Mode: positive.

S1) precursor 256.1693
strong (>30%): 256.1693 [C17H22NO+ precursor] 173.0835 [C11H11NO+•]
medium (5-30%): 184.0754 [C12H10NO+ (C5H12 lost)] 144.0809 [C10H10N+ (C7H12O lost)] 198.0912 [C13H12NO+ (C4H10 lost)] 174.0877 186.0912 [C12H12NO+ (C5H10 lost)]
weak (<5%): 172.0751 [C11H10NO+ (C6H12 lost)] 212.1067 [C14H14NO+ (C3H8 lost)] 145.0869
-> Composition C17H22NO+; not identified further. Confidence 1.00. tR 719 s.

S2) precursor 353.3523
strong (>30%): 353.3525 [C22H45N2O+ precursor] 86.0963 [C5H12N+]
weak (<5%): 336.3257 [C22H42NO+ (NH3 lost)] 95.0849 [C7H11+]
-> Composition C22H45N2O+; not identified further. Confidence 0.99. tR 719 s.

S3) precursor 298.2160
strong (>30%): 298.2164 [C20H28NO+ precursor] 173.0834 [C11H11NO+•]
medium (5-30%): 174.0877 186.0912 [C12H12NO+ (C8H16 lost)] 184.0756 [C12H10NO+ (C8H18 lost)] 198.0912 [C13H12NO+ (C7H16 lost)]
weak (<5%): 144.0807 [C10H10N+ (C10H18O lost)] 200.1067 [C13H14NO+ (C7H14 lost)] 172.0759 [C11H10NO+ (C9H18 lost)] 187.0979
-> Likely formula C20H27NO ([M+H]+, ion C20H28NO+). Confidence 0.97. tR 711 s.
Structure candidates for C20H27NO [M+H]+, most likely first: 2-dec-2-enyl-3-methyl-1H-quinolin-4-one, CCCCCCCC=CCc1[nH]c2ccccc2c(=O)c1C (in silico) 0.08 | 3-ethyl-2-non-2-enyl-1H-quinolin-4-one, CCCCCCC=CCc1[nH]c2ccccc2c(=O)c1CC 0.07 | 1,3-dimethyl-2-[(E)-non-2-enyl]quinolin-4-one, CCCCCCC=CCc1c(C)c(=O)c2ccccc2n1C 0.04 | none of these 0.81

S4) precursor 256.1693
strong (>30%): 256.1696 [C17H22NO+ precursor] 173.0835 [C11H11NO+•]
medium (5-30%): 184.0759 [C12H10NO+ (C5H12 lost)] 144.0808 [C10H10N+ (C7H12O lost)] 198.0909 [C13H12NO+ (C4H10 lost)] 174.0876 186.0915 [C12H12NO+ (C5H10 lost)]
weak (<5%): 172.0754 [C11H10NO+ (C6H12 lost)] 86.0964 [C5H12N+ (C12H10O lost)] 212.1069 [C14H14NO+ (C3H8 lost)]
-> Composition C17H22NO+; not identified further. Class: Quinolines and derivatives. Confidence 1.00. tR 736 s.

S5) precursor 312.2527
strong (>30%): 224.2371 [C15H30N+ (C3H4O3 lost)] 266.2479 [C17H32NO+ (CH2O2 lost)] 270.2423 [C16H32NO2+ (C2H2O lost)]
medium (5-30%): 95.0855 [C7H11+] 173.0835 225.2401 109.1016 [C8H13+] 81.0699 [C6H9+] 186.0912 267.2522
-> Likely formula C18H33NO3 ([M+H]+, ion C18H34NO3+). Confidence 0.73. tR 736 s.
Structure candidates for C18H33NO3 [M+H]+, most likely first: CCCCCCC=CCCCCCCC(NC(C)=O)C(=O)O (in silico) 0.16 | none of these 0.84

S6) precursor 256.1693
strong (>30%): 256.1696 [C17H22NO+ precursor] 173.0833 [C11H11NO+•]
medium (5-30%): 184.0753 [C12H10NO+ (C5H12 lost)] 144.0805 [C10H10N+ (C7H12O lost)] 198.0913 [C13H12NO+ (C4H10 lost)] 174.0874 186.0912 [C12H12NO+ (C5H10 lost)]
weak (<5%): 172.0754 [C11H10NO+ (C6H12 lost)] 86.0964 [C5H12N+ (C12H10O lost)] 185.0804
-> Composition C17H22NO+; not identified further. Class: Quinolines and derivatives. Confidence 1.00. tR 734 s.

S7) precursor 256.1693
strong (>30%): 256.1693 [C17H22NO+ precursor] 173.0834 [C11H11NO+•]
medium (5-30%): 184.0757 [C12H10NO+ (C5H12 lost)] 144.0808 [C10H10N+ (C7H12O lost)] 198.0915 [C13H12NO+ (C4H10 lost)] 174.0874 186.0912 [C12H12NO+ (C5H10 lost)]
weak (<5%): 172.0756 [C11H10NO+ (C6H12 lost)] 130.0647 [C9H8N+ (C8H14O lost)] 145.0868
-> Composition C17H22NO+; not identified further. Class: Quinolines and derivatives. Confidence 1.00. tR 722 s.

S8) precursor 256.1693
strong (>30%): 256.1694 [C17H22NO+ precursor] 173.0834 [C11H11NO+•]
medium (5-30%): 184.0754 [C12H10NO+ (C5H12 lost)] 144.0806 [C10H10N+ (C7H12O lost)] 198.0912 [C13H12NO+ (C4H10 lost)] 174.0874 186.0910 [C12H12NO+ (C5H10 lost)] 172.0758 [C11H10NO+ (C6H12 lost)]
weak (<5%): 145.0854 185.0800
-> Composition C17H22NO+; not identified further. Confidence 1.00. tR 720 s.

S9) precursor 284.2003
strong (>30%): 284.2008 [C19H26NO+ precursor] 173.0835 [C11H11NO+•]
medium (5-30%): 184.0757 [C12H10NO+ (C7H16 lost)] 186.0913 [C12H12NO+ (C7H14 lost)] 198.0914 [C13H12NO+ (C6H14 lost)] 174.0881 144.0808 [C10H10N+ (C9H16O lost)]
weak (<5%): 199.0984 200.1064 [C13H14NO+ (C6H12 lost)] 187.0982
-> Formula only (level 4): C19H25NO, [M+H]+. tR 709 s.

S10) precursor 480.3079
strong (>30%): 339.2891 [C21H39O3+ (C2H8NO4P lost)] 480.3089 [C23H47NO7P+ precursor]
medium (5-30%): 462.2986 [C23H45NO6P+ (H2O lost)] 340.2928 308.2946 [C20H38NO+ (C3H9O6P lost)] 83.0851 [C6H11+] 216.0635 [C5H15NO6P+] 419.2548 [C21H40O6P+ (C2H7NO lost)] 98.9838 [H4O4P+] 95.0854 [C7H11+]
-> Fragments are those of a lysophosphatidylethanolamine. Mass fits LPE 18:1, C23H46NO7P, as [M+H]+. tR 714 s.

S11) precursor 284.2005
strong (>30%): 284.2006 [C19H26NO+ precursor] 173.0832 [C11H11NO+•]
medium (5-30%): 186.0912 [C12H12NO+ (C7H14 lost)] 184.0756 [C12H10NO+ (C7H16 lost)] 174.0878 144.0804 [C10H10N+ (C9H16O lost)] 198.0908 [C13H12NO+ (C6H14 lost)]
weak (<5%): 187.0979 200.1067 [C13H14NO+ (C6H12 lost)] 172.0755 [C11H10NO+ (C8H16 lost)]
-> Composition C19H26NO+; not identified further. Confidence 1.00. tR 725 s.

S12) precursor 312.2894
strong (>30%): 266.2840 [C18H36N+ (CH2O2 lost)] 312.2896 [C19H38NO2+ precursor]
medium (5-30%): 267.2884 95.0856 [C7H11+] 81.0698 [C6H9+] 109.1008 [C8H13+] 83.0859 [C6H11+] 97.1018 [C7H13+]
-> Likely formula C19H37NO2 ([M+H]+, ion C19H38NO2+). Confidence 0.96. tR 713 s.

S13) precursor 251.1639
strong (>30%): 152.0464 [C8H8O3+•] 120.0565 [C8H8O+•] 163.0754 [C10H11O2+ (C5H12O lost)]
medium (5-30%): 105.0333 [C7H5O+ (C8H18O2 lost)] 251.1638 [C15H23O3+ precursor] 178.1004 162.1037 [C11H14O+•] 121.0626 161.0960 [C11H13O+ (C4H10O2 lost)] 153.0494
-> Composition C15H23O3+; not identified further. Confidence 0.96. tR 721 s.

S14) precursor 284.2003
strong (>30%): 284.2004 [C19H26NO+ precursor] 173.0830 [C11H11NO+•]
medium (5-30%): 184.0752 [C12H10NO+ (C7H16 lost)] 186.0912 [C12H12NO+ (C7H14 lost)] 174.0876 198.0910 [C13H12NO+ (C6H14 lost)]
weak (<5%): 144.0804 [C10H10N+ (C9H16O lost)] 200.1063 [C13H14NO+ (C6H12 lost)] 187.0976 199.0973
-> Composition C19H26NO+; not identified further. Confidence 1.00. tR 712 s.

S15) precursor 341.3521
strong (>30%): 341.3525 [C21H45N2O+ precursor] 86.0965 [C5H12N+]
medium (5-30%): 324.3255 [C21H42NO+ (NH3 lost)]
weak (<5%): 87.0995 256.2633 [C16H34NO+ (C5H11N lost)] 103.1227 [C5H15N2+] 95.0855 [C7H11+] 85.1011 [C6H13+] 69.0697 81.0699
-> Likely formula C21H44N2O ([M+H]+, ion C21H45N2O+). Class: Fatty Acyls. Confidence 0.99. tR 716 s.
Structure candidates for C21H44N2O [M+H]+, most likely first: N-(5-aminopentyl)hexadecanamide, CCCCCCCCCCCCCCCC(=O)NCCCCCN (in silico) 0.11 | none of these 0.89

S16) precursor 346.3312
strong (>30%): 346.3314 [C20H44NO3+ precursor] 298.3104 [C19H40NO+ (CH4O2 lost)]
medium (5-30%): 88.0756 [C4H10NO+] 299.3134 118.0863 [C5H12NO2+]
weak (<5%): 74.0600 [C3H8NO+] 122.0813 [C4H12NO3+] 256.1698 328.3207 [C20H42NO2+ (H2O lost)] 198.0923
-> Composition C20H44NO3+; not identified further. Confidence 1.00. tR 730 s.
Structure candidates for C20H44NO3 [M]+, most likely first: CCCCCCCCCCCCCCCC[N+](O)(CCO)CCO (in silico) 0.18 | none of these 0.82

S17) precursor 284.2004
strong (>30%): 284.2007 [C19H26NO+ precursor] 173.0832 [C11H11NO+•]
medium (5-30%): 184.0755 [C12H10NO+ (C7H16 lost)] 186.0909 [C12H12NO+ (C7H14 lost)] 198.0911 [C13H12NO+ (C6H14 lost)] 174.0877
weak (<5%): 144.0806 [C10H10N+ (C9H16O lost)] 199.0980 200.1062 [C13H14NO+ (C6H12 lost)] 187.0983
-> Best formula C19H25NO as [M+H]+; not identified further. tR 711 s.

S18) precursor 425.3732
strong (>30%): 145.1334 [C7H17N2O+] 425.3729 [C25H49N2O3+ precursor] 128.1069 [C7H14NO+] 86.0963 [C5H12N+]
medium (5-30%): 407.3635 [C25H47N2O2+ (H2O lost)] 408.3672 146.1373 129.1097
weak (<5%): 365.3526 87.0994
-> Likely formula C25H48N2O3 ([M+H]+, ion C25H49N2O3+). Confidence 0.91. tR 723 s.

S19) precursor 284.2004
strong (>30%): 284.2006 [C19H26NO+ precursor] 173.0834 [C11H11NO+•]
medium (5-30%): 186.0914 [C12H12NO+ (C7H14 lost)] 184.0754 [C12H10NO+ (C7H16 lost)] 174.0880 198.0914 [C13H12NO+ (C6H14 lost)] 144.0809 [C10H10N+ (C9H16O lost)]
weak (<5%): 187.0979 172.0757 [C11H10NO+ (C8H16 lost)] 200.1068 [C13H14NO+ (C6H12 lost)]
-> Composition C19H26NO+; not identified further. Confidence 1.00. tR 727 s.

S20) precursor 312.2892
strong (>30%): 266.2843 [C18H36N+ (CH2O2 lost)] 312.2901 [C19H38NO2+ precursor]
medium (5-30%): 267.2872 95.0855 [C7H11+] 81.0694 [C6H9+] 109.1014 [C8H13+] 83.0857 [C6H11+]
weak (<5%): 132.1025 [C6H14NO2+ (C13H24 lost)] 97.1004 [C7H13+] 86.0961
-> Likely formula C19H37NO2 ([M+H]+, ion C19H38NO2+). Confidence 0.96. tR 715 s.

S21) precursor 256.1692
strong (>30%): 256.1695 [C17H22NO+ precursor] 173.0834 [C11H11NO+•]
medium (5-30%): 184.0754 [C12H10NO+ (C5H12 lost)] 198.0911 [C13H12NO+ (piece *C=CCc1[nH]c2ccccc2c(=O)c1C)] 144.0807 [C10H10N+ (C7H12O lost)] 174.0873 186.0909 [C12H12NO+ (C5H10 lost)]
weak (<5%): 172.0755 [C11H10NO+ (piece *Cc1[nH]c2ccccc2c(=O)c1C)] 199.0976 200.1052
-> [M+H]+, C17H21NO, Cc1c(CC=CCCCC)[nH]c2ccccc2c1=O, 2-(2-Heptenyl)-3-methyl-4-quinolinol [level 2]. tR 737 s.

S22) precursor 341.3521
strong (>30%): 341.3524 [C21H45N2O+ precursor] 86.0963 [C5H12N+]
weak (<5%): 324.3260 [C21H42NO+ (NH3 lost)] 87.0995 103.1230 256.2636 85.1012 95.0855
-> Likely formula C21H44N2O ([M+H]+, ion C21H45N2O+). Confidence 0.99. tR 709 s.
Structure candidates for C21H44N2O [M+H]+, most likely first: N-(5-aminopentyl)hexadecanamide, CCCCCCCCCCCCCCCC(=O)NCCCCCN (in silico) 0.11 | none of these 0.89

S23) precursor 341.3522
strong (>30%): 341.3521 [C21H45N2O+ precursor] 86.0962 [C5H12N+] 149.0229
medium (5-30%): 118.0499 324.3266 [C21H42NO+ (NH3 lost)] 150.0261
weak (<5%): 103.1227 [C5H15N2+] 256.2647 [C16H34NO+ (C5H11N lost)]
-> Likely formula C21H44N2O ([M+H]+, ion C21H45N2O+). Confidence 0.95. tR 729 s.
Structure candidates for C21H44N2O [M+H]+, most likely first: N-(5-aminopentyl)hexadecanamide, CCCCCCCCCCCCCCCC(=O)NCCCCCN (in silico) 0.12 | none of these 0.88

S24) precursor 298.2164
strong (>30%): 298.2165 [C20H28NO+ precursor] 173.0834 [C11H11NO+•]
medium (5-30%): 254.2826 186.0912 [C12H12NO+ (C8H16 lost)] 184.0759 [C12H10NO+ (C8H18 lost)] 172.0752 [C11H10NO+ (C9H18 lost)] 198.0906 [C13H12NO+ (C7H16 lost)]
weak (<5%): 174.0862 252.2668 187.0988 [C12H13NO+•]
-> Likely formula C20H27NO ([M+H]+, ion C20H28NO+). Confidence 0.94. tR 725 s.
Structure candidates for C20H27NO [M+H]+, most likely first: 2-dec-2-enyl-3-methyl-1H-quinolin-4-one, CCCCCCCC=CCc1[nH]c2ccccc2c(=O)c1C (in silico) 0.08 | 3-ethyl-2-non-2-enyl-1H-quinolin-4-one, CCCCCCC=CCc1[nH]c2ccccc2c(=O)c1CC 0.07 | 1,3-dimethyl-2-[(E)-non-2-enyl]quinolin-4-one, CCCCCCC=CCc1c(C)c(=O)c2ccccc2n1C 0.04 | none of these 0.81

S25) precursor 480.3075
strong (>30%): 339.2889 [C21H39O3+ (C2H8NO4P lost)] 480.3076 [C23H47NO7P+ precursor]
medium (5-30%): 462.2962 [C23H45NO6P+ (H2O lost)] 340.2931 308.2939 [C20H38NO+ (C3H9O6P lost)] 95.0851 [C7H11+] 419.2542 [C21H40O6P+ (C2H7NO lost)] 81.0698 [C6H9+] 463.3000 216.0632 [C5H15NO6P+]
-> LPE 18:1, C23H46NO7P, [M+H]+; lysophosphatidylethanolamine by its class-specific fragments. The chain is known only by its carbons and double bonds. tR 716 s.

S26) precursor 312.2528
strong (>30%): 224.2371 [C15H30N+ (C3H4O3 lost)] 266.2481 [C17H32NO+ (CH2O2 lost)] 270.2430 [C16H32NO2+ (C2H2O lost)]
medium (5-30%): 95.0854 [C7H11+] 225.2399 109.1012 [C8H13+] 81.0698 [C6H9+] 266.2830 267.2506 173.0839
-> Likely formula C18H33NO3 ([M+H]+, ion C18H34NO3+). Confidence 0.74. tR 739 s.
Structure candidates for C18H33NO3 [M+H]+, most likely first: CCCCCCC=CCCCCCCC(NC(C)=O)C(=O)O (in silico) 0.16 | none of these 0.84

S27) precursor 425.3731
strong (>30%): 425.3734 [C25H49N2O3+ precursor] 84.0808 [C5H10N+] 130.0862 [C6H12NO2+]
medium (5-30%): 129.1020 [C6H13N2O+] 147.1129 [C6H15N2O2+]
weak (<5%): 85.0838 95.0852 [C7H11+]
-> Likely formula C25H48N2O3 ([M+H]+, ion C25H49N2O3+). Class: Carboxylic acids and derivatives. Confidence 0.98. tR 739 s.

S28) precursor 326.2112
strong (>30%): 284.2004 [C19H26NO+ (C2H2O lost)]
medium (5-30%): 285.2040 173.0831 [C11H11NO+•] 326.2112 [C21H28NO2+ precursor]
-> Likely formula C21H27NO2 ([M+H]+, ion C21H28NO2+). Confidence 0.97. tR 730 s.
Structure candidates for C21H27NO2 [M+H]+, most likely first: [3-methyl-2-[(E)-non-2-enyl]quinolin-4-yl] acetate, CCCCCCC=CCc1nc2ccccc2c(OC(C)=O)c1C 0.41 | none of these 0.59

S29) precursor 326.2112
strong (>30%): 284.2005 [C19H26NO+ (C2H2O lost)]
medium (5-30%): 285.2037 173.0830 [C11H11NO+•] 326.2112 [C21H28NO2+ precursor]
weak (<5%): 286.2122
-> Likely formula C21H27NO2 ([M+H]+, ion C21H28NO2+). Confidence 0.97. tR 728 s.
Structure candidates for C21H27NO2 [M+H]+, most likely first: [3-methyl-2-[(E)-non-2-enyl]quinolin-4-yl] acetate, CCCCCCC=CCc1nc2ccccc2c(OC(C)=O)c1C 0.41 | none of these 0.59

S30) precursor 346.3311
strong (>30%): 346.3307 [C20H44NO3+ precursor] 298.3099 [C19H40NO+ (CH4O2 lost)]
medium (5-30%): 88.0753 [C4H10NO+] 118.0860 [C5H12NO2+] 299.3135
weak (<5%): 256.1684 122.0806 [C4H12NO3+] 74.0596 [C3H8NO+] 328.3208 [C20H42NO2+ (H2O lost)] 212.1072
-> Composition C20H44NO3+; not identified further. Confidence 1.00. tR 729 s.
Structure candidates for C20H44NO3 [M]+, most likely first: CCCCCCCCCCCCCCCC[N+](O)(CCO)CCO (in silico) 0.18 | none of these 0.82

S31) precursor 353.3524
strong (>30%): 353.3524 [C22H45N2O+ precursor] 86.0965 [C5H12N+]
medium (5-30%): 336.3269 [C22H42NO+ (NH3 lost)]
weak (<5%): 103.1241
-> Composition C22H45N2O+; not identified further. Confidence 0.99. tR 721 s.

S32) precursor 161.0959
strong (>30%): 161.0956 [C11H13O+ precursor]
medium (5-30%): 146.0719 [C10H10O+•] 121.0646 [C8H9O+ (C3H4 lost)] 105.0696 [C8H9+ (C3H4O lost)] 131.0484 [C9H7O+ (C2H6 lost)] 145.0657 128.0617 [C10H8+•] 132.0540 133.1007 [C10H13+ (CO lost)] 91.0535 [C7H7+ (C4H6O lost)]
-> Composition C11H13O+; not identified further. Confidence 1.00. tR 726 s.
Structure candidates, most likely first: 2,8-dimethyl-3,4-dihydro-2H-chromen-4-ol, Cc1cccc2c1OC(C)CC2O as [M+H-H2O]+ 0.04 | 2,6-dimethyl-2H-chromene, Cc1ccc2c(c1)C=CC(C)O2 as [M+H]+ 0.03 | 2,7-dimethyl-2H-chromene, Cc1ccc2c(c1)OC(C)C=C2 as [M+H]+ 0.03 | Cc1ccc2c(c1)C(O)C(C)CO2 as [M+H-H2O]+ (in silico) 0.03 | none of these 0.87

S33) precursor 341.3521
strong (>30%): 341.3531 [C21H45N2O+ precursor] 86.0966 [C5H12N+]
medium (5-30%): 324.3260 [C21H42NO+ (NH3 lost)]
weak (<5%): 87.0996 256.2637 [C16H34NO+ (C5H11N lost)] 103.1229 [C5H15N2+] 95.0855 [C7H11+] 85.1012 [C6H13+] 69.0699 [C5H9+] 71.0855
-> Likely formula C21H44N2O ([M+H]+, ion C21H45N2O+). Class: Fatty Acyls. Confidence 0.99. tR 715 s.
Structure candidates for C21H44N2O [M+H]+, most likely first: N-(5-aminopentyl)hexadecanamide, CCCCCCCCCCCCCCCC(=O)NCCCCCN (in silico) 0.11 | none of these 0.89

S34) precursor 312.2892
strong (>30%): 266.2840 [C18H36N+ (CH2O2 lost)] 312.2891 [C19H38NO2+ precursor]
medium (5-30%): 267.2873 95.0853 [C7H11+] 81.0696 [C6H9+] 109.1007 [C8H13+] 83.0851 [C6H11+]
weak (<5%): 97.1009
-> Likely formula C19H37NO2 ([M+H]+, ion C19H38NO2+). Class: Carboxylic acids and derivatives. Confidence 0.96. tR 712 s.

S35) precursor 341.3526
strong (>30%): 341.3533 [C21H45N2O+ precursor] 86.0965 [C5H12N+] 149.0227
medium (5-30%): 118.0495 324.3267 [C21H42NO+ (NH3 lost)]
weak (<5%): 87.1001 256.2626 [C16H34NO+ (C5H11N lost)] 85.1010 [C6H13+]
-> Likely formula C21H44N2O ([M+H]+, ion C21H45N2O+). Confidence 0.95. tR 732 s.
Structure candidates for C21H44N2O [M+H]+, most likely first: N-(5-aminopentyl)hexadecanamide, CCCCCCCCCCCCCCCC(=O)NCCCCCN (in silico) 0.12 | none of these 0.88

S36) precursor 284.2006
strong (>30%): 284.2008 [C19H26NO+ precursor] 173.0834 [C11H11NO+•]
medium (5-30%): 186.0912 [C12H12NO+ (C7H14 lost)] 184.0757 [C12H10NO+ (C7H16 lost)] 174.0878 198.0910 [C13H12NO+ (C6H14 lost)] 144.0804 [C10H10N+ (C9H16O lost)]
weak (<5%): 187.0977 172.0758 [C11H10NO+ (C8H16 lost)] 200.1067 [C13H14NO+ (C6H12 lost)]
-> Composition C19H26NO+; not identified further. Confidence 1.00. tR 726 s.

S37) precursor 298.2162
strong (>30%): 298.2163 [C20H28NO+ precursor] 173.0832 [C11H11NO+•]
medium (5-30%): 174.0875 186.0910 [C12H12NO+ (C8H16 lost)] 184.0754 [C12H10NO+ (C8H18 lost)]
weak (<5%): 198.0913 [C13H12NO+ (C7H16 lost)] 144.0805 [C10H10N+ (C10H18O lost)] 187.0978 172.0754 [C11H10NO+ (C9H18 lost)] 200.1064 [C13H14NO+ (C7H14 lost)]
-> Likely formula C20H27NO ([M+H]+, ion C20H28NO+). Confidence 0.97. tR 709 s.
Structure candidates for C20H27NO [M+H]+, most likely first: 2-dec-2-enyl-3-methyl-1H-quinolin-4-one, CCCCCCCC=CCc1[nH]c2ccccc2c(=O)c1C (in silico) 0.08 | 3-ethyl-2-non-2-enyl-1H-quinolin-4-one, CCCCCCC=CCc1[nH]c2ccccc2c(=O)c1CC 0.07 | 1,3-dimethyl-2-[(E)-non-2-enyl]quinolin-4-one, CCCCCCC=CCc1c(C)c(=O)c2ccccc2n1C 0.04 | none of these 0.81

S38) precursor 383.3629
strong (>30%): 383.3630 [C23H47N2O2+ precursor] 365.3519 [C23H45N2O+ (H2O lost)]
medium (5-30%): 70.0649 [C4H8N+] 366.3550 88.0757 [C4H10NO+] 336.3258 [C22H42NO+ (CH5NO lost)] 181.0479 337.3297
weak (<5%): 95.0846 [C7H11+] 97.1011 [C7H13+]
-> Likely formula C23H46N2O2 ([M+H]+, ion C23H47N2O2+). Confidence 0.93. tR 739 s.

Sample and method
Species: Burkholderia
Acquired on: impact
Extract: ethyl acetate
Time: 48 h
Medium: LB
Title: Burkholderia trimethoprim LB
